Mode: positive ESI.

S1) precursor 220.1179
strong (>30%): 128.0707 [C6H10NO2+ loss of C3H8O3] 170.0811 [C8H12NO3+ loss of CH6O2] 111.0444 [C6H7O2+ loss of C3H11NO3]
medium (5-30%): 188.0918 [C8H14NO4+ loss of CH4O] 110.0604 [C6H8NO+ loss of C3H10O4] 126.0551 [C6H8NO2+ loss of C3H10O3] 84.0450 [C4H6NO+ loss of C5H12O4] 83.0497 [C5H7O+ loss of C4H11NO4] 146.0812 [C6H12NO3+ loss of C3H6O2] 82.0657 [C5H8N+ loss of C4H10O5] 152.0705 [C8H10NO2+ loss of CH8O3] 100.0761 [C5H10NO+ loss of C4H8O4] 86.0606 [C4H8NO+ loss of C5H10O4]
weak (<5%): 98.0605 [C5H8NO+ loss of C4H10O4] 188.1276 116.0709 99.0445 102.0554
-> Ion formula C9H18NO5+; adduct and structure open. Likely class: Organooxygen compounds. (p = 1.00). Retention 1.3 min.

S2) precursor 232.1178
strong (>30%): 140.0707 [C7H10NO2+ loss of C3H8O3] 126.0553 [C6H8NO2+ loss of C4H10O3] 98.0606 [C5H8NO+ loss of C5H10O4] 84.0450 [C4H6NO+ loss of C6H12O4] 138.0551 [C7H8NO2+ loss of C3H10O3]
medium (5-30%): 111.0444 [C6H7O2+ loss of C4H11NO3] 232.1158 [precursor] 152.0709 [C8H10NO2+ loss of C2H8O3] 85.0290 [C4H5O2+ loss of C6H13NO3] 128.0708 [C6H10NO2+ loss of C4H8O3] 214.1081 [C10H16NO4+ loss of H2O] 83.0497 [C5H7O+ loss of C5H11NO4] 155.0339 [C7H7O4+ loss of C3H11NO] 182.0811 [C9H12NO3+ loss of CH6O2] 154.0495 [C7H8NO3+ loss of C3H10O2] 96.0449 [C5H6NO+ loss of C5H12O4] 99.0447 [C5H7O2+ loss of C5H11NO3] 196.0607
-> Ion formula C10H18NO5+; adduct and structure open. (p = 1.00). Retention 1.4 min.

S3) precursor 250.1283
strong (>30%): 126.0551 [C6H8NO2+ loss of C4H12O4] 200.0917 [C9H14NO4+ loss of CH6O2] 182.0813 [C9H12NO3+ loss of CH8O3] 140.0707 [C7H10NO2+ loss of C3H10O4] 84.0450 [C4H6NO+ loss of C6H14O5] 158.0813 [C7H12NO3+ loss of C3H8O3]
medium (5-30%): 218.1021 [C9H16NO5+ loss of CH4O] 141.0546 [C7H9O3+ loss of C3H11NO3] 98.0604 [C5H8NO+ loss of C5H12O5] 138.0550 [C7H8NO2+ loss of C3H12O4] 108.0448 [C6H6NO+ loss of C4H14O5] 111.0444 [C6H7O2+ loss of C4H13NO4] 232.0965 204.1023 109.0286 [C6H5O2+ loss of C4H15NO4] 128.0706 [C6H10NO2+ loss of C4H10O4] 176.1071 168.0652 [C8H10NO3+ loss of C2H10O3]
-> Likely formula C10H19NO6 ([M+H]+, ion C10H20NO6+). (p = 1.00). Retention 1.5 min.

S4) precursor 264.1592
strong (>30%): 264.1597 [precursor]
medium (5-30%): 126.0552 [C6H8NO2+ loss of C9H14O] 84.0450 [C4H6NO+ loss of C11H16O2] 232.1174 111.0445 [C6H7O2+ loss of C9H15NO] 128.0708 [C6H10NO2+ loss of C9H12O]
weak (<5%): 83.0497 [C5H7O+ loss of C10H15NO2] 246.1126 214.1073 144.0654 [C6H10NO3+ loss of C9H12] 104.0710 [C4H10NO2+ loss of C11H12O] 85.0292 [C4H5O2+ loss of C11H17NO] 140.0705 [C7H10NO2+ loss of C8H12O] 127.0390 [C6H7O3+ loss of C9H15N] 154.0497 [C7H8NO3+ loss of C8H14] 169.0494 110.0604 [C6H8NO+ loss of C9H14O2] 196.0604
-> Ion formula C15H22NO3+; adduct and structure open. (p = 0.97). Retention 1.3 min.

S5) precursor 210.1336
strong (>30%): 85.0290 [C4H5O2+ loss of C4H15NO3] 87.0446 [C4H7O2+ loss of C4H13NO3]
medium (5-30%): 161.0808 [C7H13O4+ loss of CH7NO] 99.0445 [C5H7O2+ loss of C3H13NO3] 83.0498 [C5H7O+ loss of C3H13NO4] 143.0703 [C7H11O3+ loss of CH9NO2] 129.0549 [C6H9O3+ loss of C2H11NO2] 85.0654 [C5H9O+ loss of C3H11NO4] 101.0602 [C5H9O2+ loss of C3H11NO3] 111.0444 [C6H7O2+ loss of C2H13NO3] 115.0758 [C6H11O2+ loss of C2H9NO3] 192.1010 192.0645 113.0600 [C6H9O2+ loss of C2H11NO3]
weak (<5%): 75.0447 [C3H7O2+ loss of C5H13NO3] 164.0701 89.0602 164.1073
-> Likely formula C8H16O5 ([M+NH4]+, ion C8H20NO5+). (p = 0.99). Retention 1.2 min.

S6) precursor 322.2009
strong (>30%): 322.2018 [precursor]
weak (<5%): 89.0602 135.0441 [C8H7O2+ loss of C10H21NO2] 192.1746 [C13H22N+ loss of C5H6O4] 151.0964 [C6H15O4+ loss of C12H13N] 138.0549 [C7H8NO2+ loss of C11H20O2] 304.1295 195.0645 126.0548 [C6H8NO2+ loss of C12H20O2] 305.1120 194.0816 [C10H12NO3+ loss of C8H16O] 152.0708 [C8H10NO2+ loss of C10H18O2] 123.1046 168.0660 [C8H10NO3+ loss of C10H18O] 124.0761 [C7H10NO+ loss of C11H18O3] 277.1183 111.0444 [C6H7O2+] 286.1299
-> Ion formula C18H28NO4+; adduct and structure open. (p = 0.97). Retention 1.2 min.

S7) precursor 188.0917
strong (>30%): 128.0707 [C6H10NO2+ loss of C2H4O2] 84.0450 [C4H6NO+ loss of C4H8O3] 111.0444 [C6H7O2+ loss of C2H7NO2] 126.0551 [C6H8NO2+ loss of C2H6O2] 170.0812 [C8H12NO3+ loss of H2O]
medium (5-30%): 83.0497 [C5H7O+ loss of C3H7NO3] 110.0604 [C6H8NO+ loss of C2H6O3] 146.0811 [C6H12NO3+ loss of C2H2O] 188.0920 [precursor] 82.0657 [C5H8N+ loss of C3H6O4] 114.0552 [C5H8NO2+ loss of C3H6O2] 86.0606 [C4H8NO+ loss of C4H6O3] 100.0761 [C5H10NO+ loss of C3H4O3] 156.0655 [C7H10NO3+ loss of CH4O] 152.0706 [C8H10NO2+ loss of 2 H2O] 98.0605 [C5H8NO+ loss of C3H6O3]
weak (<5%): 85.0289 96.0449
-> Ion formula C8H14NO4+; adduct and structure open. Possibly formed in the source. (p = 1.00). Retention 1.3 min.

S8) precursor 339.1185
strong (>30%): 204.1384 [C13H18NO+ loss of C2HNO6] 105.0703 [C8H9+] 187.1119 [C13H15O+ loss of C2H4N2O6] 145.1012
medium (5-30%): 159.1169 [C12H15+ loss of C3H4N2O7] 339.1192 [precursor] 321.1079 [C15H17N2O6+ loss of H2O] 118.0502 [C4H8NO3+] 293.1129 [C14H17N2O5+ loss of CH2O2] 143.0856 [C11H11+ loss of C4H8N2O7] 157.1010 [C12H13+ loss of C3H6N2O7] 321.1442 321.1815 95.0494 [C6H7O+] 169.1016 [C13H13+ loss of C2H6N2O7] 159.0808 [C11H11O+ loss of C4H8N2O6] 322.0942
weak (<5%): 303.0964
-> Likely formula C15H18N2O7 ([M+H]+, ion C15H19N2O7+). (p = 0.83). Retention 1.3 min.

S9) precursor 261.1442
strong (>30%): 169.0972 [C8H13N2O2+ loss of C3H8O3] 128.0708 [C6H10NO2+ loss of C5H11NO3] 170.0812 [C8H12NO3+ loss of C3H9NO2] 110.0604 [C6H8NO+ loss of C5H13NO4] 229.1181 [C10H17N2O4+ loss of CH4O] 211.1078 [C10H15N2O3+ loss of CH6O2]
medium (5-30%): 125.0711 [C6H9N2O+ loss of C5H12O4] 172.0429 86.0606 [C4H8NO+ loss of C7H13NO4] 152.0707 [C8H10NO2+ loss of C3H11NO3] 111.0443 [C6H7O2+ loss of C5H14N2O3] 98.0605 [C5H8NO+ loss of C6H13NO4] 151.0865 [C8H11N2O+ loss of C3H10O4] 126.0554 [C6H8NO2+ loss of C5H13NO3] 84.0450 [C4H6NO+ loss of C7H15NO4] 167.0816 [C8H11N2O2+ loss of C3H10O3] 127.0867 [C6H11N2O+ loss of C5H10O4] 89.0601 [C4H9O2+ loss of C7H12N2O3]
-> Likely formula C11H20N2O5 ([M+H]+, ion C11H21N2O5+). (p = 0.98). Retention 1.2 min.

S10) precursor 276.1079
strong (>30%): 138.0551 [C7H8NO2+ loss of C4H10O5]
medium (5-30%): 144.0656 [C6H10NO3+ loss of C5H8O4] 126.0551 [C6H8NO2+ loss of C5H10O5] 168.0656 [C8H10NO3+ loss of C3H8O4] 98.0605 [C5H8NO+ loss of C6H10O6] 186.0763 [C8H12NO4+ loss of C3H6O3] 99.0446 [C5H7O2+ loss of C6H11NO5] 96.0448 [C5H6NO+ loss of C6H12O6]
weak (<5%): 241.1075 84.0451 [C4H6NO+ loss of C7H12O6] 230.1189 97.0288 114.0556 223.0968 109.0288 83.0498 111.0444 127.0391
-> Ion formula C11H18NO7+; adduct and structure open. Likely class: Organooxygen compounds. (p = 1.00). Retention 1.4 min.

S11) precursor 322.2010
strong (>30%): 322.2016 [precursor]
medium (5-30%): 138.0549 [C7H8NO2+ loss of C11H20O2]
weak (<5%): 304.0748 192.1751 [C13H22N+ loss of C5H6O4] 135.0443 [C8H7O2+ loss of C10H21NO2] 305.1136 89.0602 126.0551 [C6H8NO2+ loss of C12H20O2] 304.1226 123.1045 111.0443 [C6H7O2+] 168.0657 [C8H10NO3+ loss of C10H18O] 151.0966 [C6H15O4+ loss of C12H13N] 195.0656 [C10H11O4+ loss of C8H17N] 290.1227 152.0706 [C8H10NO2+ loss of C10H18O2] 83.0498 [C5H7O+] 289.0514
-> Ion formula C18H28NO4+; adduct and structure open. (p = 0.91). Retention 1.8 min.

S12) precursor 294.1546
strong (>30%): 262.1292 [C11H20NO6+ loss of CH4O] 138.0550 [C7H8NO2+ loss of C5H16O5] 111.0444 [C6H7O2+ loss of C6H17NO5] 221.1168 244.1177 [C11H18NO5+ loss of CH6O2] 83.0498 [C5H7O+] 196.0604 [C9H10NO4+ loss of C3H14O3] 144.0658 [C6H10NO3+ loss of C6H14O4] 126.0550 [C6H8NO2+ loss of C6H16O5]
medium (5-30%): 128.0709 [C6H10NO2+ loss of C6H14O5] 85.0291 [C4H5O2+] 134.0813 [C5H12NO3+ loss of C7H12O4] 110.0604 [C6H8NO+ loss of C6H16O6] 84.0452 [C4H6NO+] 98.0605 [C5H8NO+ loss of C7H16O6] 129.0551 [C6H9O3+ loss of C6H15NO4] 168.0657 86.0606 [C4H8NO+]
-> Likely formula C12H23NO7 ([M+H]+, ion C12H24NO7+). (p = 0.94). Retention 1.1 min.

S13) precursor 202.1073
strong (>30%): 99.0446 [C5H7O2+ loss of C4H9NO2] 84.0450 [C4H6NO+ loss of C5H10O3] 142.0864 [C7H12NO2+ loss of C2H4O2] 98.0605 [C5H8NO+ loss of C4H8O3] 140.0707 [C7H10NO2+ loss of C2H6O2] 83.0498 [C5H7O+ loss of C4H9NO3] 111.0445 [C6H7O2+ loss of C3H9NO2] 125.0599 [C7H9O2+ loss of C2H7NO2] 202.1072 [precursor] 75.0448 [C3H7O2+ loss of C6H9NO2] 126.0552 [C6H8NO2+ loss of C3H8O2] 110.0604 [C6H8NO+ loss of C3H8O3] 128.0708 [C6H10NO2+ loss of C3H6O2] 97.0653 [C6H9O+ loss of C3H7NO3]
medium (5-30%): 124.0760 [C7H10NO+ loss of C2H6O3] 100.0762 [C5H10NO+ loss of C4H6O3] 184.0970 [C9H14NO3+ loss of H2O] 170.0813 [C8H12NO3+ loss of CH4O]
-> Ion formula C9H16NO4+; adduct and structure open. (p = 1.00). Retention 1.4 min.

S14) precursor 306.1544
strong (>30%): 130.0864 [C6H12NO2+ loss of C7H12O5] 126.0552 [C6H8NO2+ loss of C7H16O5] 288.1435 274.1260
medium (5-30%): 121.0286 [C7H5O2+ loss of C6H19NO5] 87.0446 [C4H7O2+] 181.0495 88.0761 [C4H10NO+] 138.0547 [C7H8NO2+ loss of C6H16O5] 168.0660 [C8H10NO3+ loss of C5H14O4] 98.0605 [C5H8NO+] 84.0451 [C4H6NO+] 110.0608 [C6H8NO+ loss of C7H16O6] 178.0863 [C10H12NO2+ loss of C3H12O5] 144.0660 [C6H10NO3+ loss of C7H14O4] 204.1232 [C9H18NO4+ loss of C4H6O3] 214.0713 112.0761 [C6H10NO+ loss of C7H14O6]
-> Ion formula C13H24NO7+; adduct and structure open. (p = 0.99). Retention 1.1 min.

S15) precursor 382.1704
strong (>30%): 138.0551 [C7H8NO2+] 126.0553 [C6H8NO2+] 204.0866 [C8H14NO5+ loss of C7H14O5]
medium (5-30%): 168.0658 [C8H10NO3+] 186.0760 [C8H12NO4+ loss of C7H16O6] 144.0658 [C6H10NO3+] 364.1032 84.0450 [C4H6NO+] 365.1358 98.0605 [C5H8NO+] 318.0988 111.0443 [C6H7O2+] 347.1194 97.0288 [C5H5O2+] 170.0809 [C8H12NO3+] 336.1148 365.0951 364.1443
-> Likely formula C15H27NO10 ([M+H]+, ion C15H28NO10+). Likely class: Organooxygen compounds. (p = 0.95). Retention 1.3 min.

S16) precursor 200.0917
strong (>30%): 158.0813 [C7H12NO3+ loss of C2H2O] 140.0706 [C7H10NO2+ loss of C2H4O2] 126.0552 [C6H8NO2+ loss of C3H6O2] 182.0813 [C9H12NO3+ loss of H2O] 98.0607 [C5H8NO+ loss of C4H6O3] 200.0922 [precursor] 154.0862 [C8H12NO2+ loss of CH2O2] 168.0656 [C8H10NO3+ loss of CH4O]
medium (5-30%): 84.0449 [C4H6NO+ loss of C5H8O3] 141.0546 [C7H9O3+ loss of C2H5NO] 112.0760 [C6H10NO+ loss of C3H4O3] 182.1169 109.0287 [C6H5O2+ loss of C3H9NO2] 108.0449 [C6H6NO+ loss of C3H8O3] 138.0547 [C7H8NO2+ loss of C2H6O2] 88.0763 [C4H10NO+ loss of C5H4O3] 128.9506 122.0605 [C7H8NO+ loss of C2H6O3]
-> Ion formula C9H14NO4+; adduct and structure open. (p = 1.00). Retention 1.6 min.

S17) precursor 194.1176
strong (>30%): 194.1177 [precursor]
medium (5-30%): 121.0888 [C8H11N+•]
weak (<5%): 166.0863 [C9H12NO2+ loss of C2H4] 176.1069 [C11H14NO+ loss of H2O] 162.0912 [C10H12NO+ loss of CH4O] 148.1122 [C10H14N+ loss of CH2O2] 176.0704 148.0752 [C9H10NO+ loss of C2H6O] 147.1165 102.0554 [C4H8NO2+ loss of C7H8] 134.0964 [C9H12N+ loss of C2H4O2] 120.0811 [C8H10N+ loss of C3H6O2] 162.0552 134.0600 [C8H8NO+ loss of C3H8O] 162.0681 [C10H10O2+•] 152.0705 [C8H10NO2+ loss of C3H6] 106.0653 [C7H8N+ loss of C4H8O2] 135.0442 [C8H7O2+ loss of C3H9N]
-> Ion formula C11H16NO2+; adduct and structure open. (p = 1.00). Retention 1.8 min.

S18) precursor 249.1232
strong (>30%): 249.1242 [precursor] 187.1232 [C12H15N2+ loss of CH2O3]
medium (5-30%): 231.1134 [C13H15N2O2+ loss of H2O] 158.0967 [C11H12N+ loss of C2H5NO3] 172.0992 [C11H12N2+•] 202.0862 [C12H12NO2+ loss of CH5NO] 144.0805 [C10H10N+ loss of C3H7NO3] 213.1022 [C13H13N2O+ loss of 2 H2O]
weak (<5%): 127.0757 [C7H11O2+ loss of C6H6N2O] 203.1190 [C12H15N2O+ loss of CH2O2] 231.1501 127.0393 [C6H7O3+ loss of C7H10N2] 231.0409 170.0966 [C12H12N+ loss of CH5NO3] 231.0769 232.0969 [C13H14NO3+ loss of NH3] 204.1031 [C12H14NO2+ loss of CH3NO] 133.1015
-> Ion formula C13H17N2O3+; adduct and structure open. (p = 1.00). Retention 1.7 min.

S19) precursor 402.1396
strong (>30%): 367.1026 [C17H19O9+ loss of H2O + NH3] 349.0923 [C17H17O8+ loss of 2 H2O + NH3] 321.0978 [C16H17O7+ loss of CH7NO3] 385.1131 [C17H21O10+ loss of NH3] 303.0864 [C16H15O6+ loss of CH9NO4] 339.1082 [C16H19O8+ loss of CH5NO2] 349.1296
medium (5-30%): 85.0289 [C4H5O2+] 127.0392 [C6H7O3+] 231.1018 [C14H15O3+ loss of C3H9NO7] 155.0341 [C7H7O4+] 257.0808 [C15H13O4+ loss of C2H11NO6] 331.0811 [C17H15O7+ loss of H9NO3] 247.0971 [C14H15O4+ loss of C3H9NO6] 275.0917 [C15H15O5+ loss of C2H9NO5] 99.0446 [C5H7O2+] 367.1394 201.0911 [C13H13O2+]
-> Likely formula C17H20O10 ([M+NH4]+, ion C17H24NO10+). (p = 0.97). Retention 1.7 min.

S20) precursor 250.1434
strong (>30%): 250.1442 [precursor]
medium (5-30%): 126.0552 [C6H8NO2+ loss of C8H12O] 138.0550 [C7H8NO2+ loss of C7H12O] 218.1022 111.0445 [C6H7O2+ loss of C8H13NO] 200.0917 190.1224 [C12H16NO+ loss of C2H4O2] 182.0812 [C9H12NO3+ loss of C5H8] 140.0707 [C7H10NO2+ loss of C7H10O] 84.0450 [C4H6NO+ loss of C10H14O2] 158.0814 [C7H12NO3+ loss of C7H8] 168.0656 [C8H10NO3+ loss of C6H10] 98.0605 [C5H8NO+ loss of C9H12O2] 141.0546 [C7H9O3+ loss of C7H11N] 232.0970
weak (<5%): 232.1171 204.1016 [C12H14NO2+ loss of C2H6O] 96.0449 [C5H6NO+ loss of C9H14O2]
-> Ion formula C14H20NO3+; adduct and structure open. (p = 1.00). Retention 1.2 min.

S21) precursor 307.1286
strong (>30%): 307.1299 [precursor]
medium (5-30%): 289.1180 [C15H17N2O4+ loss of H2O] 261.1237 [C14H17N2O3+ loss of CH2O2]
weak (<5%): 245.1293 [C14H17N2O2+ loss of CH2O3] 289.1527 263.1397 [C14H19N2O3+ loss of CO2] 271.1071 275.1367 290.1048 173.0965 [C12H13O+ loss of C3H6N2O4] 289.0821 243.1107 [C11H17NO5+•] 99.0448 [C5H7O2+] 110.0604 [C6H8NO+ loss of C9H11NO4] 83.0498 [C5H7O+] 111.0445 [C6H7O2+ loss of C9H12N2O3] 201.1274 [C14H17O+ loss of CH2N2O4] 124.0761 [C7H10NO+ loss of C8H9NO4]
-> Ion formula C15H19N2O5+; adduct and structure open. (p = 1.00). Retention 1.8 min.

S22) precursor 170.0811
strong (>30%): 128.0708 [C6H10NO2+ loss of C2H2O] 83.0498 [C5H7O+ loss of C3H5NO2] 111.0445 [C6H7O2+ loss of C2H5NO] 110.0604 [C6H8NO+ loss of C2H4O2] 84.0450 [C4H6NO+ loss of C4H6O2] 170.0810 [precursor] 152.0706 [C8H10NO2+ loss of H2O]
medium (5-30%): 82.0658 [C5H8N+ loss of C3H4O3] 124.0759 [C7H10NO+ loss of CH2O2] 86.0607 [C4H8NO+ loss of C4H4O2] 98.0605 [C5H8NO+ loss of C3H4O2] 126.0552 [C6H8NO2+ loss of C2H4O] 138.0552 [C7H8NO2+ loss of CH4O] 125.0601 [C7H9O2+ loss of CH3NO] 110.0967 96.0812 [C6H10N+ loss of C2H2O3] 96.0448 [C5H6NO+ loss of C3H6O2] 100.0761 [C5H10NO+ loss of C3H2O2]
-> Ion formula C8H12NO3+; adduct and structure open. (p = 1.00). Retention 1.6 min.

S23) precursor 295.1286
strong (>30%): 295.1304 [precursor]
medium (5-30%): 277.1187 [C14H17N2O4+ loss of H2O] 218.1022 [C9H16NO5+ loss of C5H3N] 126.0553 [C6H8NO2+ loss of C8H11NO3] 200.0918 [C9H14NO4+ loss of C5H5NO] 249.1263 277.0825 176.1062 233.1295 [C13H17N2O2+ loss of CH2O3] 111.0446 [C6H7O2+ loss of C8H12N2O3] 140.0710 [C7H10NO2+ loss of C7H9NO3] 278.1035 [C14H16NO5+ loss of NH3] 208.1340 [C12H18NO2+ loss of C2HNO3] 161.0961 [C11H13O+ loss of C3H6N2O4] 108.0449 [C6H6NO+ loss of C8H13NO4] 138.0550 [C7H8NO2+ loss of C7H11NO3]
weak (<5%): 231.1130 [C13H15N2O2+ loss of CH2O2 + H2O] 182.0813 [C9H12NO3+ loss of C5H7NO2]
-> Ion formula C14H19N2O5+; adduct and structure open. (p = 1.00). Retention 1.4 min.

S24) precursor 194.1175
strong (>30%): 194.1177 [precursor] 151.0754 [C9H11O2+ loss of C2H5N]
medium (5-30%): 165.0911 [C10H13O2+ loss of CH3N]
weak (<5%): 163.0754 [C10H11O2+ loss of CH5N] 137.0600 [C8H9O2+ loss of C3H7N] 162.0913 [C10H12NO+ loss of CH4O] 131.0494 [C9H7O+ loss of C2H9NO] 179.0940 134.0963 [C9H12N+ loss of C2H4O2] 176.1066 [C11H14NO+ loss of H2O] 166.0864 [C9H12NO2+ loss of C2H4] 121.0891 109.0651 176.0689 148.0755 170.9734 135.0805 142.9784
-> Ion formula C11H16NO2+; adduct and structure open. Likely class: Tetrahydroisoquinolines. (p = 1.00). Retention 1.3 min.

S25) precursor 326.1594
strong (>30%): 326.1609 [precursor]
medium (5-30%): 280.1549 [C15H22NO4+ loss of CH2O2] 309.1081 88.0399 [C3H6NO2+] 203.1071 [C13H15O2+ loss of C3H9NO4] 308.1162 308.0760 308.1506 [C16H22NO5+ loss of H2O] 175.1123 [C12H15O+ loss of C4H9NO5] 87.0445 [C4H7O2+] 97.0292 [C5H5O2+] 127.0393 [C6H7O3+ loss of C10H17NO3] 291.0943 263.1022 85.0290 [C4H5O2+] 115.0396 [C5H7O3+]
weak (<5%): 111.0447 [C6H7O2+] 309.1417
-> Ion formula C16H24NO6+; adduct and structure open. (p = 0.91). Retention 1.2 min.

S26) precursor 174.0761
strong (>30%): 132.0657 [C5H10NO3+ loss of C2H2O] 100.0398 [C4H6NO2+ loss of C3H6O2] 142.0500 [C6H8NO3+ loss of CH4O]
medium (5-30%): 128.0708 [C6H10NO2+ loss of CH2O2] 114.0553 [C5H8NO2+ loss of C2H4O2] 156.0656 [C7H10NO3+ loss of H2O] 174.0771 [precursor] 96.0449 [C5H6NO+ loss of C2H6O3] 86.0607 [C4H8NO+ loss of C3H4O3]
weak (<5%): 88.0764 [C4H10NO+ loss of C3H2O3] 111.0445 [C6H7O2+ loss of CH5NO2] 118.0501 [C4H8NO3+ loss of C3H4O] 98.0606 83.0498 82.0286 115.0393 97.0290 125.0232
-> Likely formula C7H11NO4 ([M+H]+, ion C7H12NO4+). (p = 0.91). Retention 1.5 min.

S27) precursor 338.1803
strong (>30%): 160.0969 [C7H14NO3+ loss of C7H14O5] 118.0867 [C5H12NO2+] 306.1554 [C13H24NO7+ loss of CH4O]
medium (5-30%): 144.1019 [C7H14NO2+ loss of C7H14O6] 321.1080 320.1201 98.0604 [C5H8NO+] 88.0764 [C4H10NO+] 320.1708 [C14H26NO7+ loss of H2O] 85.0290 [C4H5O2+] 142.0867 [C7H12NO2+ loss of C7H16O6] 126.0553 [C6H8NO2+] 102.0556 [C4H8NO2+] 292.1247 99.0447 [C5H7O2+] 321.1413 110.0604 [C6H8NO+] 112.0763 [C6H10NO+]
-> Ion formula C14H28NO8+; adduct and structure open. (p = 1.00). Retention 1.3 min.

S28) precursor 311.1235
strong (>30%): 311.1240 [precursor] 293.1130 [C14H17N2O5+ loss of H2O]
medium (5-30%): 294.0980 [C14H16NO6+ loss of NH3] 86.0970 [C5H12N+] 265.1177 275.1018 136.0756 [C8H10NO+ loss of C6H9NO5] 248.0913 124.0759 [C7H10NO+ loss of C7H9NO5] 293.1499 247.1120 249.1252 266.1023 [C13H16NO5+ loss of CH3NO] 204.1018 [C12H14NO2+ loss of C2H5NO4] 126.0552 [C6H8NO2+ loss of C8H11NO4] 232.0973 [C13H14NO3+ loss of CH5NO3] 267.1348 [C13H19N2O4+ loss of CO2] 251.1026 [C12H15N2O4+ loss of C2H4O2]
-> Likely formula C14H18N2O6 ([M+H]+, ion C14H19N2O6+). (p = 0.85). Retention 1.6 min.

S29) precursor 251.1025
strong (>30%): 251.1034 [precursor]
medium (5-30%): 233.0928 [C12H13N2O3+ loss of H2O] 161.1073 [C10H13N2+ loss of C2H2O4] 189.1027 [C11H13N2O+ loss of CH2O3] 188.0921 233.1304
weak (<5%): 174.0767 [C7H12NO4+ loss of C5H3N] 156.0654 [C7H10NO3+ loss of C5H5NO] 207.1131 [C11H15N2O2+ loss of CO2] 146.0811 [C6H12NO3+ loss of C6H3NO] 128.0712 [C6H10NO2+ loss of C6H5NO2] 127.0589 126.0554 [C6H8NO2+ loss of C6H7NO2] 132.0659 [C5H10NO3+ loss of C7H5NO] 190.0867 [C11H12NO2+ loss of CH3NO2] 201.0958 234.0766 [C12H12NO4+ loss of NH3] 234.1135
-> Ion formula C12H15N2O4+; adduct and structure open. (p = 0.99). Retention 1.5 min.

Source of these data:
Source given for the study: environmental samples
Instrument: Q Exactive
Preparation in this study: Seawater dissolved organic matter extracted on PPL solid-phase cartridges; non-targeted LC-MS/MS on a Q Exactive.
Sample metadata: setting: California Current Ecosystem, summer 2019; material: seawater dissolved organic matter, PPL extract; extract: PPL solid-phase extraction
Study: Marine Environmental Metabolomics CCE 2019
